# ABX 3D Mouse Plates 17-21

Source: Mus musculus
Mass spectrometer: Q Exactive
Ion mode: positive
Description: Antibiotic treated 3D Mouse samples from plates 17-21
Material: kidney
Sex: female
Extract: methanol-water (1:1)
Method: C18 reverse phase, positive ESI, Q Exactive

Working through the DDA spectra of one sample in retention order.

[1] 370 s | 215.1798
215.180[100] C16H23+ (precursor),159.118[29] C12H15+ (loss of C4H8),131.086[23] C10H11+ (loss of C6H12),151.941[23],133.101[12] C10H13+ (loss of C6H10),117.069[10] C9H9+ (loss of C7H14),173.133[9] C13H17+ (loss of C3H6),145.101[9] C11H13+ (loss of C5H10),133.931[7],109.102[7] C8H13+
Annotation: Composition C16H23+; not identified further.

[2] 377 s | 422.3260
85.029[100] C4H5O2+,422.328[40] C25H44NO4+ (precursor),60.081[10] C3H10N+,184.073[8],190.217[6],187.057[5],85.996[5],163.045[5]
Annotation: Composition C25H44NO4+; not identified further. Likely class: Fatty Acyls.

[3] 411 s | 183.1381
183.138[100] C11H19O2+ (precursor),71.013[74] C3H3O2+,113.060[32] C6H9O2+ (loss of C5H10),118.967[19],57.070[19] C4H9+,81.070[18] C6H9+,99.044[15] C5H7O2+ (loss of C6H12),55.055[15] C4H7+,95.086[13] C7H11+ (loss of C4H8O2),68.997[13] C3HO2+
Annotation: Likely formula C11H18O2 ([M+H]+, ion C11H19O2+).
Structure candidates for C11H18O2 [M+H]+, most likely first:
  2-hexyl-2,3-dihydropyran-4-one, CCCCCCC1CC(=O)C=CO1: 18%
  4-hexyl-3-hydroxycyclopent-2-en-1-one, CCCCCCC1CC(=O)C=C1O: 4%
  3-methyl-2-pentyl-2,3-dihydropyran-4-one, CCCCCC1OC=CC(=O)C1C: 4%
  2-methyl-2-pentyl-3H-pyran-4-one, CCCCCC1(C)CC(=O)C=CO1: 4%
  other: 70%

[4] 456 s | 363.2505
363.251[100] C20H36NaO4+ (precursor),209.115[13] C10H18NaO3+,274.072[1],151.956[1],138.048[1],61.928[1]
Annotation: Composition C20H36NaO4+; not identified further.
